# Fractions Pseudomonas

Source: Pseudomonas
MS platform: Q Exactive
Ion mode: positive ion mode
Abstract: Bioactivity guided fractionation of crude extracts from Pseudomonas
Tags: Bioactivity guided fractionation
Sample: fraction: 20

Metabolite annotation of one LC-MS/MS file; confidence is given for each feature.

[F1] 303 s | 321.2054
* 149.060; 1355 C9H9O2+
* 163.076; 987 C10H11O2+
* 177.091; 844 C11H13O2+
* 191.106; 7289 C12H15O2+
* 219.102; 9999 C13H15O3+
* 261.185; 2761 C17H25O2+ (loss of C2H4O2)
* 289.179; 648 C18H25O3+ (loss of CH4O)
Best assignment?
The ion is C19H29O4+. (p = 0.98)

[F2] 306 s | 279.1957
* 100.022; 1529
* 109.101; 364
* 123.044; 1250 C7H7O2+
* 137.059; 1323 C8H9O2+
* 137.097; 311
* 149.023; 2289
* 151.075; 375
* 165.091; 9999 C10H13O2+
* 207.138; 3991 C13H19O2+ (loss of C4H8O)
* 219.058; 1647
* 235.169; 5844 C15H23O2+ (loss of C2H4O)
* 250.156; 530
* 251.164; 304
* 261.184; 304
* 279.195; 5449 C17H27O3+ (precursor)
Annotation?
The ion is C17H27O3+. (p = 0.99)

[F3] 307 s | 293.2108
* 85.101; 281
* 121.065; 614 C8H9O+
* 123.091; 232
* 147.080; 575 C10H11O+
* 149.060; 3134 C9H9O2+
* 163.112; 276
* 167.070; 1064 C9H11O3+
* 173.096; 588
* 191.107; 7367 C12H15O2+
* 209.117; 2365 C12H17O3+ (loss of C6H12)
* 233.153; 1102 C15H21O2+ (loss of C3H8O)
* 251.165; 253
* 275.200; 6679 C18H27O2+ (loss of H2O)
* 275.247; 224
* 293.211; 9999 C18H29O3+ (precursor)
Identity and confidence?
The ion is C18H29O3+. (p = 0.99)

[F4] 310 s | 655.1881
* 262.790; 525
* 373.891; 543
* 391.013; 3012 C13H11O14+
* 409.026; 1277 C13H13O15+
* 637.178; 3881 C29H33O16+ (loss of H2O)
* 655.187; 9999 C29H35O17+ (precursor)
Best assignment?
Ion formula probably C29H35O17+. (p = 0.51)

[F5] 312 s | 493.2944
* 141.070; 525 C11H9+
* 155.085; 992 C12H11+
* 167.085; 686 C13H11+
* 169.101; 1197 C13H13+
* 171.080; 1544 C12H11O+
* 179.085; 768 C14H11+
* 193.101; 767 C15H13+
* 231.101; 542 C14H15O3+
* 235.169; 483 C15H23O2+
* 239.105; 883 C16H15O2+
* 249.183; 879
* 257.117; 616 C16H17O3+
* 258.125; 1282 C16H18O3+•
* 263.200; 9999 C17H27O2+
* 373.216; 651 C26H29O2+
* 415.264; 1705 C29H35O2+ (loss of C2H6O3)
* 457.273; 489 C31H37O3+ (loss of 2 H2O)
* 475.287; 818
Best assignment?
Ion formula probably C31H41O5+. (p = 0.77)

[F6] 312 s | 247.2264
* 85.101; 4633 C6H13+
* 89.060; 9999
* 107.070; 6845 C4H11O3+
* 124.087; 2710
* 188.082; 359
* 201.102; 336
Annotation?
Likely formula C14H30O3 ([M+H]+, ion C14H31O3+). Likely class: Organooxygen compounds. (p = 0.99).
Candidates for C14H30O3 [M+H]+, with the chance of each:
- 58% 2-(2-decoxyethoxy)ethanol, CCCCCCCCCCOCCOCCO
- 5% 2-[2-(8-methylnonoxy)ethoxy]ethanol, CC(C)CCCCCCCOCCOCCO
- 37% not listed

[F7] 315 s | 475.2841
* 101.071; 573
* 137.059; 713 C8H9O2+
* 165.092; 737 C10H13O2+
* 179.085; 9999 C14H11+
* 181.102; 612
* 193.101; 976 C15H13+
* 197.096; 3415 C14H13O+
* 237.185; 1006 C15H25O2+
* 239.106; 891 C16H15O2+
* 249.185; 3383 C16H25O2+
* 273.184; 4128 C18H25O2+
* 333.206; 969 C20H29O4+
* 339.410; 589
* 351.427; 690
* 373.218; 609
* 413.247; 704 C29H33O2+ (loss of C2H6O2)
* 457.274; 2431 C31H37O3+ (loss of H2O)
* 475.284; 7446 C31H39O4+ (precursor)
Best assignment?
Ion formula probably C31H39O4+. This ion alone may not settle the call. (p = 0.76)

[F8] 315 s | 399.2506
* 83.086; 2817 C6H11+
* 98.984; 1705 H4O4P+
* 101.096; 3635 C6H13O+ (*CCOCCCC)
* 125.000; 646 C2H6O4P+
* 143.010; 1675 C2H8O5P+
* 199.073; 9999 C6H16O5P+
* 299.161; 3584 C12H28O6P+ (*OP(=O)(OCCOCCCC)OCCOCCCC)
* 399.250; 582 C18H40O7P+ (precursor)
Annotation?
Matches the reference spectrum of Tri(butoxyethyl)phosphate. Formula C18H39O7P, ion [M+H]+, structure CCCCOCCOP(=O)(OCCOCCCC)OCCOCCCC.

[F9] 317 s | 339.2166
* 85.029; 628 C4H5O2+
* 111.044; 512 C6H7O2+
* 153.091; 9999 C9H13O2+
* 160.043; 801
* 181.086; 2683 C10H13O3+
* 186.059; 1346
* 190.032; 1059
* 261.185; 488 C17H25O2+ (loss of C2H6O3)
* 293.210; 427 C18H29O3+ (loss of CH2O2)
* 307.189; 4353 C18H27O4+ (loss of CH4O)
* 321.205; 484 C19H29O4+ (loss of H2O)
What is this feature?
The ion is C19H31O5+. (p = 0.93)

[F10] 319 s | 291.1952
* 137.060; 980 C8H9O2+
* 149.060; 975 C9H9O2+
* 149.096; 733 C10H13O+
* 151.075; 1378 C9H11O2+
* 163.075; 911 C10H11O2+
* 165.091; 1088 C10H13O2+
* 175.112; 1442 C12H15O+
* 177.091; 676 C11H13O2+
* 179.070; 765 C10H11O3+
* 179.106; 1066 C11H15O2+
* 191.106; 1603 C12H15O2+
* 193.122; 952 C12H17O2+ (loss of C6H10O)
* 207.138; 997 C13H19O2+ (loss of C5H8O)
* 221.117; 9999 C13H17O3+ (loss of C5H10)
* 234.161; 1179 C15H22O2+•
* 263.200; 960 C17H27O2+ (loss of CO)
* 273.185; 739 C18H25O2+ (loss of H2O)
* 291.195; 3713 C18H27O3+ (precursor)
Best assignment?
The ion is C18H27O3+. (p = 1.00)

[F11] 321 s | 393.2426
* 85.101; 857 C6H13+
* 129.070; 2450 C10H9+
* 157.065; 9999 C11H9O+
* 158.073; 1705 C11H10O+•
* 165.091; 1531 C10H13O2+
* 207.138; 1078 C13H19O2+
* 239.106; 901 C16H15O2+
* 249.091; 1037 C17H13O2+
* 263.141; 511 C19H19O+
* 263.200; 2092 C17H27O2+
* 264.990; 499
* 267.102; 1660 C17H15O3+
* 281.154; 978 C19H21O2+
* 291.137; 450 C20H19O2+
* 309.148; 3059 C20H21O3+ (loss of C6H12)
* 351.196; 1438 C23H27O3+ (loss of C3H6)
* 375.232; 2008 C26H31O2+ (loss of H2O)
* 393.244; 5024 C26H33O3+ (precursor)
Which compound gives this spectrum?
Ion formula probably C26H33O3+. (p = 0.82)

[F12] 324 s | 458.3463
* 85.101; 3471 C6H13+
* 89.060; 9062
* 93.070; 995 C7H9+
* 121.065; 9530 C8H9O+
* 133.086; 7861
* 165.091; 8124 C10H13O2+
* 177.112; 1146
* 178.032; 3901
* 190.032; 4045
* 208.042; 1048
* 209.117; 1248 C12H17O3+
* 210.185; 2575 C13H24NO+
* 249.185; 1041 C16H25O2+
* 263.164; 2081
* 291.231; 2379
* 315.180; 9999 C16H27O6+
* 440.232; 1922
* 441.321; 2054 C25H45O6+ (loss of NH3)
Annotation?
The ion is C25H48NO6+. Likely class: Benzene and substituted derivatives. (p = 1.00)

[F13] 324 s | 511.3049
* 105.070; 5449 C8H9+
* 129.070; 2644 C10H9+
* 131.049; 4240 C9H7O+
* 131.086; 2490 C10H11+
* 143.086; 3159 C11H11+
* 145.101; 5751 C11H13+
* 153.091; 4543 C9H13O2+
* 155.085; 6005 C12H11+
* 157.101; 3064 C12H13+
* 169.101; 4963 C13H13+
* 187.112; 2951 C13H15O+
* 219.101; 3064 C13H15O3+
* 249.148; 9999 C15H21O3+
* 261.185; 2231 C17H25O2+
* 273.184; 2345 C18H25O2+
* 279.196; 6708 C17H27O3+
* 319.190; 2912 C19H27O4+
* 475.285; 2318 C31H39O4+ (loss of 2 H2O)
Annotation?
Ion formula probably C31H43O6+. (p = 0.82)

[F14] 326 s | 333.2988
* 85.101; 8124 C6H13+
* 89.060; 9999
* 99.117; 582 C7H15+
* 107.070; 604 C4H11O3+
* 133.086; 2209
* 151.096; 5307 C6H15O4+
* 185.153; 2644
Annotation?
The ion is C19H41O4+. Likely class: Organooxygen compounds. (p = 1.00)

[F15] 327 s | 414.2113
* 135.044; 611 C8H7O2+
* 177.091; 1411 C11H13O2+
* 219.138; 325
* 261.185; 1994 C17H25O2+
* 279.141; 9999 C16H23O2S+
* 414.210; 5209 C24H32NO3S+ (precursor)
What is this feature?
The ion is C24H32NO3S+. (p = 0.96)

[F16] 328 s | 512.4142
* 85.101; 1878 C6H13+
* 86.097; 392
* 87.044; 347 C4H7O2+
* 89.060; 9999 C4H9O2+
* 97.101; 623 C7H13+
* 111.117; 363 C8H15+
* 117.091; 532 C6H13O2+
* 133.086; 5844 C6H13O3+
* 177.112; 1634 C8H17O4+
* 257.247; 478 C16H33O2+
* 263.201; 368
* 301.274; 414
* 327.199; 871 C14H31O8+
* 495.389; 1016 C26H55O8+ (loss of NH3)
What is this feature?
Level 3: related to the [M+NH4]+ ion of Polidocanol, CCCCCCCCCCCCOCCOCCOCCOCCOCCOCCOCCOCCOCCO, with -C4H8O2 (-88.0524 Da). Formula C26H54O8, [M+NH4]+. The formula is firmer than the structure.

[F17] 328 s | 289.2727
* 85.101; 9999 C6H13+
* 89.060; 3776
* 99.117; 497 C7H15+
* 107.070; 3496 C4H11O3+
* 113.132; 339
* 171.138; 410
Annotation?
Likely formula C17H36O3 ([M+H]+, ion C17H37O3+). (p = 0.97)

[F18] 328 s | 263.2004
* 85.101; 183 C6H13+
* 105.070; 160 C8H9+
* 119.086; 133 C9H11+
* 123.044; 129 C7H7O2+
* 137.060; 148 C8H9O2+
* 147.081; 120 C10H11O+
* 147.117; 154 C11H15+
* 151.075; 1432 C9H11O2+
* 161.096; 129 C11H13O+
* 165.091; 170 C10H13O2+ (loss of C7H14)
* 165.127; 115 C11H17O+ (loss of C6H10O)
* 167.107; 291 C10H15O2+ (loss of C7H12)
* 175.112; 237 C12H15O+ (loss of C5H12O)
* 179.107; 1543 C11H15O2+ (loss of C6H12)
* 193.122; 215 C12H17O2+ (loss of C5H10)
* 221.154; 139 C14H21O2+ (loss of C3H6)
* 235.169; 1774 C15H23O2+ (loss of C2H4)
* 263.200; 9999 C17H27O2+ (precursor)
Which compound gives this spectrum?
The ion is C17H27O2+. (p = 0.99)

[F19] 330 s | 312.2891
* 81.070; 1695 C6H9+
* 83.086; 1373 C6H11+
* 95.085; 2157 C7H11+
* 109.101; 1642 C8H13+
* 121.101; 1523 C9H13+
* 135.132; 1237
* 169.990; 1628
* 191.859; 1195
* 239.150; 1280
* 294.215; 1465
* 295.262; 2035 C19H35O2+ (loss of NH3)
* 312.290; 9999 C19H38NO2+ (precursor)
What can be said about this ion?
The ion is C19H38NO2+. (p = 0.98)

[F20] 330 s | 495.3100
* 105.070; 1570 C8H9+
* 129.070; 2629 C10H9+
* 141.070; 1810 C11H9+
* 143.085; 2107 C11H11+
* 155.085; 1432 C12H11+
* 157.101; 1703 C12H13+
* 169.101; 1450 C13H13+
* 175.111; 1505 C12H15O+
* 181.101; 1280 C14H13+
* 215.107; 1482 C14H15O2+
* 233.116; 1919 C14H17O3+
* 263.200; 9999 C17H27O2+
* 265.180; 2522 C16H25O3+
* 275.200; 1883 C18H27O2+
* 321.206; 1310 C19H29O4+
* 431.295; 1346 C30H39O2+ (loss of CH2O2 + H2O)
* 459.289; 2710 C31H39O3+ (loss of 2 H2O)
* 477.299; 2759 C31H41O4+ (loss of H2O)
Annotation?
Ion formula probably C31H43O5+. (p = 0.70)

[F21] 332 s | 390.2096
* 81.070; 570 C6H9+
* 93.070; 749 C7H9+
* 95.085; 821 C7H11+
* 97.065; 585 C6H9O+
* 107.086; 465 C8H11+
* 120.044; 2401 C7H6NO+
* 137.005; 609 C7H5OS+
* 138.055; 785 C7H8NO2+
* 153.091; 712 C9H13O2+
* 154.032; 1924 C7H8NOS+
* 206.027; 477 C10H8NO2S+
* 211.151; 729 C13H23S+
* 219.174; 740 C15H23O+
* 237.185; 814 C15H25O2+
* 253.161; 4060 C15H25OS+
* 358.147; 1194
* 372.200; 676 C22H30NO2S+ (loss of H2O)
* 390.210; 9999 C22H32NO3S+ (precursor)
Identity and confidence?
Likely formula C22H31NO3S ([M+H]+, ion C22H32NO3S+). (p = 0.82)

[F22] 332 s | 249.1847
* 85.101; 193 C6H13+
* 137.060; 3222 C8H9O2+
* 151.075; 332 C9H11O2+ (loss of C7H14)
* 161.096; 146
* 165.091; 3337 C10H13O2+ (loss of C6H12)
* 179.107; 149
* 207.139; 212 C13H19O2+ (loss of C3H6)
* 208.146; 195
* 221.154; 3769 C14H21O2+ (loss of C2H4)
* 249.185; 9999 C16H25O2+ (precursor)
Annotation?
The ion is C16H25O2+. (p = 1.00)

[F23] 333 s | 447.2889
* 169.101; 1824 C13H13+
* 179.143; 1233 C12H19O+
* 211.112; 1335 C15H15O+
* 235.075; 2741 C16H11O2+
* 262.099; 1197 C18H14O2+•
* 263.106; 4348 C18H15O2+
* 276.114; 1546 C19H16O2+•
* 277.122; 2878 C19H17O2+
* 304.145; 1803 C21H20O2+•
* 305.153; 6464 C21H21O2+
* 319.169; 1529 C22H23O2+
* 346.193; 2499 C24H26O2+•
* 347.201; 3669 C24H27O2+
* 360.209; 3288 C25H28O2+•
* 361.216; 4065 C25H29O2+ (loss of C5H10O)
* 389.247; 9999 C27H33O2+ (loss of C3H6O)
* 390.255; 3112 C27H34O2+•
* 447.289; 4289 C30H39O3+ (precursor)
Which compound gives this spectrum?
Formula only (level 4): ion C30H39O3+; adduct uncertain.

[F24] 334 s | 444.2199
* 120.044; 1186 C7H6NO+
* 178.032; 992 C9H8NOS+
* 190.032; 9999 C10H8NOS+
* 208.043; 4130 C10H10NO2S+
* 249.185; 389
* 273.185; 605 C18H25O2+
* 282.082; 359
* 297.105; 455
* 408.057; 1137
* 426.005; 619
* 426.210; 5703 C25H32NO3S+ (loss of H2O)
* 444.221; 485 C25H34NO4S+ (precursor)
Best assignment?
Likely formula C25H33NO4S ([M+H]+, ion C25H34NO4S+). (p = 0.97)

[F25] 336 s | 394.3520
* 85.101; 1337 C6H13+
* 89.060; 9999
* 107.070; 712 C4H11O3+
* 133.086; 4587
* 151.096; 734 C6H15O4+
* 177.112; 929
* 195.122; 5214 C8H19O5+
* 377.326; 2575 C21H45O5+ (loss of NH3)
What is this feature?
Likely formula C21H44O5 ([M+NH4]+, ion C21H48NO5+). Likely class: Organooxygen compounds. (p = 0.96).
Candidates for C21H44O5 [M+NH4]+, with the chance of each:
- 13% 2-[2-[2-(2-tridecoxyethoxy)ethoxy]ethoxy]ethanol, CCCCCCCCCCCCCOCCOCCOCCOCCO
- 6% 2-[2-[2-(2-tridecan-7-yloxyethoxy)ethoxy]ethoxy]ethanol, CCCCCCC(CCCCCC)OCCOCCOCCOCCO
- 4% CCCCCCCCCCCC(C)OCCOCCOCCOCCO (in silico)
- 77% not listed

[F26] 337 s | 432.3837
* 79.054; 644 C6H7+
* 80.050; 236 C5H6N+
* 81.070; 1147 C6H9+
* 83.086; 505 C6H11+
* 93.070; 715 C7H9+
* 95.085; 1327 C7H11+
* 105.070; 212 C8H9+
* 107.085; 193 C8H11+
* 109.101; 1238 C8H13+
* 121.101; 497 C9H13+
* 122.096; 906 C8H12N+
* 123.117; 219 C9H15+
* 207.199; 231
* 224.201; 210 C14H26NO+
* 296.964; 602
* 388.356; 581 C26H46NO+ (loss of C2H4O)
* 414.003; 200
* 432.382; 9999 C28H50NO2+ (precursor)
What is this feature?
Ion formula probably C28H50NO2+. (p = 0.69)

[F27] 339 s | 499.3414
* 97.065; 3506 C6H9O+
* 105.070; 3120 C8H9+
* 129.070; 5073 C10H9+
* 141.070; 3527 C11H9+
* 143.086; 3938 C11H11+
* 169.101; 3047 C13H13+
* 183.117; 2837 C14H15+
* 195.117; 3232 C15H15+
* 213.127; 2715 C15H17O+
* 243.137; 2700 C16H19O2+
* 261.221; 2827 C18H29O+
* 263.201; 3647 C17H27O2+
* 294.152; 2514
* 421.309; 8691 C29H41O2+ (loss of C2H6O3)
* 427.298; 3008 C31H39O+ (loss of H8O4)
* 445.309; 6762 C31H41O2+ (loss of 3 H2O)
* 463.321; 6186 C31H43O3+ (loss of 2 H2O)
* 481.331; 9999 C31H45O4+ (loss of H2O)
What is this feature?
The ion is C31H47O5+. (p = 1.00)

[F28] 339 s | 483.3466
* 163.075; 3396 C10H11O2+
* 165.091; 951 C10H13O2+
* 191.106; 1847 C12H15O2+
* 231.065; 900 C13H11O4+
* 247.169; 3857 C16H23O2+
* 249.185; 1228 C16H25O2+
* 273.112; 2457 C16H17O4+
* 285.111; 1026 C17H17O4+
* 315.159; 2951 C19H23O4+
* 327.158; 2624 C20H23O4+
* 357.205; 3650 C22H29O4+
* 369.206; 1835 C23H29O4+
* 381.242; 720 C25H33O3+
* 397.237; 1534 C25H33O4+ (loss of C6H14)
* 399.253; 8490 C25H35O4+ (loss of C6H12)
* 440.293; 892 C28H40O4+•
* 441.299; 4516 C28H41O4+ (loss of C3H6)
* 483.346; 9999 C31H47O4+ (precursor)
What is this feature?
The ion is C31H47O4+. (p = 0.93)

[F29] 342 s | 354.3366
* 81.070; 6728 C6H9+
* 83.086; 7724 C6H11+
* 95.086; 7006 C7H11+
* 97.101; 9999 C7H13+
* 107.085; 1715 C8H11+
* 109.101; 5234 C8H13+
* 111.117; 4233 C8H15+
* 121.101; 2235 C9H13+
* 123.117; 2430 C9H15+
* 125.132; 1974 C9H17+
* 133.101; 1766 C10H13+
* 135.117; 2261 C10H15+
* 147.116; 1892 C11H15+
* 161.132; 2414 C12H17+
* 175.148; 2140 C13H19+
* 301.288; 2497 C22H37+ (loss of 2 H2O + NH3)
* 319.299; 5561 C22H39O+ (loss of H2O + NH3)
* 336.327; 1909 C22H42NO+ (loss of H2O)
What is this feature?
The ion is C22H44NO2+. (p = 0.96)
